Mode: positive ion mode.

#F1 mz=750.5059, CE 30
86.0965 , 20 | 104.1070 , 13
124.9998 , 16 | 184.0731 , 1000 C5H15NO4P+
185.0758 , 17 | 230.8200 , 15
471.3239 , 13 | 750.5096 , 15 C42H73NO8P+ (precursor)
Lipid: PC 34:6 (C42H72NO8P, [M+H]+). Retention 374 s.

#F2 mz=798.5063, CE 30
86.0963 , 33 | 104.1075 , 13
125.0000 , 28 | 184.0731 , 1000 C5H15NO4P+
185.0766 , 33
Lipid: PC 38:10 (C46H72NO8P, [M+H]+). Retention 332 s.

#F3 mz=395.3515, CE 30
69.0699 , 895 C5H9+ | 83.0855 , 971 C6H11+
97.1012 , 632 C7H13+ | 109.1006 , 987 C8H13+
123.1167 , 1000 C9H15+ | 151.1486 , 540 C11H19+
223.2032 , 728
Ion formula probably C25H47O3+. Retention 254 s.

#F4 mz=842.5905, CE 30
184.0732 , 1000 C5H15NO4P+ | 218.9155 , 55
393.9017 , 48 | 428.1337 , 60
Composition C46H85NO10P+; not identified further. Class: Glycerophospholipids. Retention 391 s.

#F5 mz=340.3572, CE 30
95.0856 , 36 C7H11+ | 255.8419 , 30
298.3101 , 522 C19H40NO+ | 340.3564 , 1000 C22H46NO+ (precursor)
Composition C22H46NO+; not identified further. Retention 274 s.

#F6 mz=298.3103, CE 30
76.1035 , 31 | 107.8683 , 32
117.9723 , 35 | 159.9651 , 33
256.2639 , 227 C16H34NO+ | 298.3103 , 1000 C19H40NO+ (precursor)
Composition C19H40NO+; not identified further. Retention 292 s.

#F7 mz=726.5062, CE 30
141.9024 , 31 | 159.0618 , 28
184.0731 , 1000 C5H15NO4P+ | 202.1072 , 32
238.9185 , 29 | 349.7059 , 27
714.4498 , 31
PC 32:4, C40H72NO8P, [M+H]+; phosphatidylcholine by its class-specific fragments. Only the total of carbons and double bonds is known. Retention 391 s.

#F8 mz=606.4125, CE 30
97.0641 , 50 C6H9O+ | 154.8751 , 38
184.0732 , 1000 C5H15NO4P+ | 588.7812 , 50
Composition C31H61NO8P+; not identified further. Class: Glycerophospholipids. Retention 274 s.

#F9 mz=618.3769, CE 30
71.0856 , 53 C5H11+ | 81.0694 , 62 C6H9+
95.0860 , 74 C7H11+ | 97.0647 , 42 C6H9O+
109.0647 , 63 C7H9O+ | 109.1011 , 72 C8H13+
113.0592 , 59 C6H9O2+ | 118.1233 , 47 C6H16NO+
123.1167 , 65 C9H15+ | 137.0595 , 533 C8H9O2+
184.0741 , 113 | 193.0869 , 41
202.1069 , 58 C9H16NO4+ | 341.3047 , 67 C21H41O3+
353.3066 , 62 | 465.3579 , 82 C28H49O5+
477.3575 , 1000 C29H49O5+ | 477.4380 , 78
478.3597 , 53
Composition C31H57NO9P+; not identified further. Class: Glycerophospholipids. Retention 245 s.

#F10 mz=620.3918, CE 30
86.0962 , 26 | 124.0749 , 21
184.0731 , 1000 C5H15NO4P+ | 185.0772 , 18
242.8358 , 14 | 265.7587 , 15
442.2992 , 15 | 552.7917 , 17
620.3962 , 44 C31H59NO9P+ (precursor)
Composition C31H59NO9P+; not identified further. Class: Glycerophospholipids. Retention 252 s.

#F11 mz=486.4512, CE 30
54.9408 , 27 | 74.0966 , 28
88.0754 , 405 C4H10NO+ | 88.1116 , 85 C5H14N+
88.8900 , 27 | 106.0864 , 98 C4H12NO2+
283.2624 , 151 C18H35O2+ | 344.2766 , 22
344.3157 , 1000 C20H42NO3+ | 345.3190 , 43
375.2092 , 124
Ion formula probably C29H60NO4+. Retention 387 s.

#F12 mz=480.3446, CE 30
88.1122 , 360 C5H14N+ | 140.0211 , 121
192.9038 , 119 | 275.9051 , 131
308.3307 , 1000 C21H42N+ | 326.3420 , 469 C21H44NO+
462.3324 , 162 C24H49NO5P+ | 480.3480 , 139 C24H51NO6P+ (precursor)
Ion formula probably C24H51NO6P+. Retention 302 s.

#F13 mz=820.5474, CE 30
86.0966 , 74 C5H12N+ | 112.9138 , 28
125.0001 , 25 | 184.0731 , 1000
185.0561 , 27 | 185.0769 , 99
186.0772 , 34 | 456.3636 , 30
637.4784 , 236 | 761.4732 , 103 C41H71NaO9P+
820.5493 , 34 C44H80NNaO9P+ (precursor)
Composition C44H80NNaO9P+; not identified further. Class: Glycerophospholipids. Another ion of the same compound would help confirm this. Retention 373 s.

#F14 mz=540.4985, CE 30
60.0555 , 51 | 62.0600 , 89 C2H8NO+
89.0595 , 42 | 97.1008 , 17 C7H13+
102.0911 , 72 C5H12NO+ | 123.1169 , 27 C9H15+
133.0861 , 27 | 184.1698 , 45 C11H22NO+
199.1529 , 14 | 251.0518 , 15
327.2027 , 22 | 340.3580 , 35
380.3872 , 24 C25H50NO+ | 400.3782 , 61 C24H50NO3+
440.4095 , 317 C27H54NO3+ | 441.4089 , 15 C31H53O+
540.4982 , 1000 C33H66NO4+ (precursor)
Ion formula probably C33H66NO4+. Retention 318 s.

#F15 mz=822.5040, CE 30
86.0962 , 180 C5H12N+ | 90.9430 , 22
108.0836 , 21 | 146.9814 , 371 C2H5NaO4P+
163.1774 , 26 | 184.0519 , 42
184.0731 , 1000 | 258.1776 , 25
274.7222 , 23 | 319.1254 , 22
452.2938 , 24 | 617.4569 , 40 C41H61O4+
639.4349 , 614 C34H65NaO7P+ | 640.4474 , 87
763.4313 , 124 C43H65NaO8P+
Composition C46H74NNaO8P+; not identified further. Class: Glycerophospholipids. Retention 364 s.

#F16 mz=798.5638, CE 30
86.0966 , 37 | 184.0521 , 40
184.0731 , 1000 C5H15NO4P+ | 185.0773 , 44
221.7904 , 27 | 301.6859 , 25
343.8690 , 27 | 543.5469 , 25
798.5547 , 30 C44H81NO9P+ (precursor)
Ion C44H81NO9P+, likely [M+H]+ of C44H80NO9P; structure open. Class: Glycerophospholipids. Retention 312 s.

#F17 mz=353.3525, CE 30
109.1016 , 228 C8H13+ | 266.2848 , 200
280.7738 , 216 | 284.2937 , 1000 C18H38NO+
353.3528 , 359 C22H45N2O+ (precursor)
Composition C22H45N2O+; not identified further. Retention 385 s.
Structure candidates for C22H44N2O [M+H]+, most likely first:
N-[(E)-butylideneamino]octadecanamide, CCCC=NNC(=O)CCCCCCCCCCCCCCCCC, p=10%
other, p=90%

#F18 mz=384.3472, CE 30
88.1120 , 136 C5H14N+ | 123.1172 , 104 C9H15+
184.0754 , 88 | 203.0867 , 78
227.2012 , 184 | 244.2274 , 135 C14H30NO2+
284.2574 , 614 C17H34NO2+ | 384.3463 , 1000 C23H46NO3+ (precursor)
Ion C23H46NO3+, likely [M+H]+ of C23H45NO3; structure open. Retention 246 s.

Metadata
Organism or sample type: Caenorhabditis elegans
Mass spectrometer: Thermo Orbitrap ID-X Tribrid
Sample: method: positive mode lipidomics, C18; genotype: osm-8(dr170) mutant; medium: NGM plates with OP50, 51 mM NaCl; time: day 1 adult; material: whole worms (day 1 adults); chromatography: Reversed phase; Thermo Accucore Vanquish C18+ UHPLC (100 x 2.1mm, 1.5um)
Data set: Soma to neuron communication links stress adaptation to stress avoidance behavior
